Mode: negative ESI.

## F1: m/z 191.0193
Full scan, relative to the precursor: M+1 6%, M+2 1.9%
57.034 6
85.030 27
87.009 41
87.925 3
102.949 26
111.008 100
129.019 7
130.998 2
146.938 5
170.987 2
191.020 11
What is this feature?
Peaks explained: 111.008 C5H3O3-, 87.009 C3H3O3-, 85.030 C4H5O2-. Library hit: Citric acid; C6H8O7; [M-H]-; O=C(O)CC(O)(CC(=O)O)C(=O)O. Retention time: 14.4 min. Collision energy 30.

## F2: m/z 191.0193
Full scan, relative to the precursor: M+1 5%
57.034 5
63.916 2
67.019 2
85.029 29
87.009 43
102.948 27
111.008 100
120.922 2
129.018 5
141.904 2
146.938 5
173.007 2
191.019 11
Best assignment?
Peaks explained: 129.018 C5H5O4-, 111.008 C5H3O3-, 87.009 C3H3O3-, 85.029 C4H5O2-. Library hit: Citric acid; C6H8O7; [M-H]-; O=C(O)CC(O)(CC(=O)O)C(=O)O. Retention time: 14.5 min. Collision energy 30.

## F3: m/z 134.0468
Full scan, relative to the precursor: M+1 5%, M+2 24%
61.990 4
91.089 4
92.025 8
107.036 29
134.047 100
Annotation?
Fragment formulas: 107.036 C4H3N4-, 92.025 C4H2N3-. Ion formula C5H4N5-; adduct and structure open. Retention time: 14.5 min. Collision energy 30.

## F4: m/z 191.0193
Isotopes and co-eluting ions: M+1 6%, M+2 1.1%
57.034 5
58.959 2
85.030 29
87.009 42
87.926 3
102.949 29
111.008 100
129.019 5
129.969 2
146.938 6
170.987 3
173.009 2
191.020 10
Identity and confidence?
Assigned ions: 111.008 C5H3O3-, 87.009 C3H3O3-, 85.030 C4H5O2-. Level 2: Citric acid | C6H8O7 | [M-H]- | O=C(O)CC(O)(CC(=O)O)C(=O)O. Retention time: 14.5 min. Collision energy 30.

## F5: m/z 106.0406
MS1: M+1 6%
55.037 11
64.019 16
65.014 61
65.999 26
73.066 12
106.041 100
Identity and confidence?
Fragment formulas: 65.014 C3HN2-, 64.019 C4H2N-. C5H4N3-; most likely C5H5N3 as [M-H]-. No structure assigned. Retention time: 14.5 min. Collision energy 30.

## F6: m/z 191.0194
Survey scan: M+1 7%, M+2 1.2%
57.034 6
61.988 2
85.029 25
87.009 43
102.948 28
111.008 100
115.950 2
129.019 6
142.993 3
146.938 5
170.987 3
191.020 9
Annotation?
Fragments: 111.008 C5H3O3-, 87.009 C3H3O3-, 85.029 C4H5O2-. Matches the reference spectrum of Citric acid. Formula C6H8O7, ion [M-H]-, structure O=C(O)CC(O)(CC(=O)O)C(=O)O. Retention time: 14.6 min. Collision energy 30.

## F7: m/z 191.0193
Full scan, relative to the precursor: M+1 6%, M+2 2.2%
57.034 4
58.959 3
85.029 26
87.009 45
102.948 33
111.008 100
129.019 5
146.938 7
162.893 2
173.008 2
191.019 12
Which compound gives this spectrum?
[M-H]- of Citric acid (C6H8O7); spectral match. C(=O)(O)CC(O)(CC(=O)O)C(=O)O. Retention time: 14.7 min. Collision energy 30.

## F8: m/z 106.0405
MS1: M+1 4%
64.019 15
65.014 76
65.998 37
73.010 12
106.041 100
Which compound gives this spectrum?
Assigned ions: 65.014 C3HN2-, 64.019 C4H2N-. C5H4N3-; most likely C5H5N3 as [M-H]-. No structure assigned. Retention time: 14.7 min. Collision energy 30.

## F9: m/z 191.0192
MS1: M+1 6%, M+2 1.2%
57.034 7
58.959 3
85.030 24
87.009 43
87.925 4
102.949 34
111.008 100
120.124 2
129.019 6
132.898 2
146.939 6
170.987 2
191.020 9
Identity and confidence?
Peaks explained: 111.008 C5H3O3-, 87.009 C3H3O3-, 85.030 C4H5O2-. Neutral formula C6H8O7 ([M-H]-); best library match Citric acid, SMILES O=C(O)CC(O)(CC(=O)O)C(=O)O. Retention time: 14.7 min. Collision energy 30.

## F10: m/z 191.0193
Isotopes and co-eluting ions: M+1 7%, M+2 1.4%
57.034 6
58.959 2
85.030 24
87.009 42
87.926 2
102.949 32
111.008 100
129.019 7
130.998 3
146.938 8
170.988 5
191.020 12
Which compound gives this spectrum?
Assigned ions: 129.019 C5H5O4-, 111.008 C5H3O3-, 87.009 C3H3O3-, 85.030 C4H5O2-, 57.034 C3H5O-. [M-H]- of Citric acid (C6H8O7); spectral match. O=C(O)CC(O)(CC(=O)O)C(=O)O. Retention time: 14.8 min. Collision energy 30.

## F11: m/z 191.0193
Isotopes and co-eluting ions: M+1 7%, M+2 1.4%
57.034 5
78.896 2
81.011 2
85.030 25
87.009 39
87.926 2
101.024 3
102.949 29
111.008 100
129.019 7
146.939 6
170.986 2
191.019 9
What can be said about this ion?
Peaks explained: 129.019 C5H5O4-, 111.008 C5H3O3-, 87.009 C3H3O3-, 85.030 C4H5O2-. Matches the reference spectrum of Citric acid. Formula C6H8O7, ion [M-H]-, structure O=C(O)CC(O)(CC(=O)O)C(=O)O. Retention time: 14.9 min. Collision energy 30.

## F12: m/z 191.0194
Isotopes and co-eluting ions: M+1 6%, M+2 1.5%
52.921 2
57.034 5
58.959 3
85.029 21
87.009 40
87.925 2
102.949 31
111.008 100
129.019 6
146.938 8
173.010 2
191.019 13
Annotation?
Assigned ions: 129.019 C5H5O4-, 111.008 C5H3O3-, 87.009 C3H3O3-, 85.029 C4H5O2-. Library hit: Citric acid; C6H8O7; [M-H]-; O=C(O)CC(O)(CC(=O)O)C(=O)O. Retention time: 15.0 min. Collision energy 30.

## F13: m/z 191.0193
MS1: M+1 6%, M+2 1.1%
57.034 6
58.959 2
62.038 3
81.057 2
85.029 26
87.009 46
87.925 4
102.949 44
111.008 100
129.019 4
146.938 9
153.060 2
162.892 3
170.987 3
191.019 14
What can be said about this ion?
Fragments: 111.008 C5H3O3-, 87.009 C3H3O3-. [M-H]- of Citric acid (C6H8O7); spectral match. O=C(O)CC(O)(CC(=O)O)C(=O)O. Retention time: 15.0 min. Collision energy 30.

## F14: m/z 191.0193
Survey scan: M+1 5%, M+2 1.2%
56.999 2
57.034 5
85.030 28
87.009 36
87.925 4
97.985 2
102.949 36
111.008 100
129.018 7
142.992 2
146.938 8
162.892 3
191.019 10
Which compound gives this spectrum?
Fragment formulas: 111.008 C5H3O3-, 87.009 C3H3O3-. Putatively Citric acid (C6H8O7, [M-H]-): C(=O)(O)CC(O)(CC(=O)O)C(=O)O. Retention time: 15.1 min. Collision energy 30.

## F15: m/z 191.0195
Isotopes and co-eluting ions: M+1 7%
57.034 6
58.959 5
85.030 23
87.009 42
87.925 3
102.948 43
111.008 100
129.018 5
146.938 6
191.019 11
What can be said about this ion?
Assigned ions: 111.008 C5H3O3-, 87.009 C3H3O3-. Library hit: Citric acid; C6H8O7; [M-H]-; O=C(O)CC(O)(CC(=O)O)C(=O)O. Retention time: 15.2 min. Collision energy 30.

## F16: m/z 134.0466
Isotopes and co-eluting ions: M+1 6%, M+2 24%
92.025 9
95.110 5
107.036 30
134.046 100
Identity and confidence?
Fragment formulas: 107.036 C4H3N4-, 92.025 C4H2N3-. Ion formula C5H4N5-; adduct and structure open. Retention time: 15.2 min. Collision energy 30.

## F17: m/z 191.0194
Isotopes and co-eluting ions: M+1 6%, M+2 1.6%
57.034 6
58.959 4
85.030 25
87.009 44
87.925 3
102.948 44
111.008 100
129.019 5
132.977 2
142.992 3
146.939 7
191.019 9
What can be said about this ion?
Main product ions: 111.008 C5H3O3-, 87.009 C3H3O3-, 85.030 C4H5O2-, 57.034 C3H5O-. [M-H]-, C6H8O7, O=C(O)CC(O)(CC(=O)O)C(=O)O, Citric acid [level 2]. Retention time: 15.2 min. Collision energy 30.

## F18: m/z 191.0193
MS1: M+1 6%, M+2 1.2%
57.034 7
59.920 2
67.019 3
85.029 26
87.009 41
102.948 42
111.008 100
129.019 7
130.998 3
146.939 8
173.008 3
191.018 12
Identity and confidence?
Assigned ions: 111.008 C5H3O3-, 87.009 C3H3O3-, 85.029 C4H5O2-, 57.034 C3H5O-. Citric acid, C6H8O7, [M-H]-, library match (level 2). SMILES O=C(O)CC(O)(CC(=O)O)C(=O)O. Retention time: 15.3 min. Collision energy 30.

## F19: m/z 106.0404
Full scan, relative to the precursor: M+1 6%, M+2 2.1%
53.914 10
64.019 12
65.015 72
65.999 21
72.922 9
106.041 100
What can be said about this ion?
Fragments: 65.015 C3HN2-, 64.019 C4H2N-. C5H4N3-; most likely C5H5N3 as [M-H]-. No structure assigned. Retention time: 15.3 min. Collision energy 30.

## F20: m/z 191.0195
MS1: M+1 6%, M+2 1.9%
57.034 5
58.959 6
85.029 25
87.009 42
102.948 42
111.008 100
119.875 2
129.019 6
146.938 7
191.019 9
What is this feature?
Assigned ions: 129.019 C5H5O4-, 111.008 C5H3O3-, 87.009 C3H3O3-, 85.029 C4H5O2-, 57.034 C3H5O-. Citric acid, C6H8O7, [M-H]-, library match (level 2). SMILES O=C(O)CC(O)(CC(=O)O)C(=O)O. Retention time: 15.4 min. Collision energy 30.

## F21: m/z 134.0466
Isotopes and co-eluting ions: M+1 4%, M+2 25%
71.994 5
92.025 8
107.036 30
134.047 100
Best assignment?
Ion formula C5H4N5-; adduct and structure open. Retention time: 15.4 min. Collision energy 30.

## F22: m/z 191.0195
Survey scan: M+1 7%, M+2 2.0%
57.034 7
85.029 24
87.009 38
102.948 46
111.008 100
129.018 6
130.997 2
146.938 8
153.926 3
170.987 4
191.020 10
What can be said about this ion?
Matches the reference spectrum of Citric acid. Formula C6H8O7, ion [M-H]-, structure O=C(O)CC(O)(CC(=O)O)C(=O)O. Retention time: 15.5 min. Collision energy 30.

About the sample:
MS platform: Thermo Q Exactive HF hybrid Orbitrap
Run details: run type: pooled QC; material: HEK cells; chromatography: HILIC; XBridge BEH Amide (100 x 2.1mm,2.5um)
Project: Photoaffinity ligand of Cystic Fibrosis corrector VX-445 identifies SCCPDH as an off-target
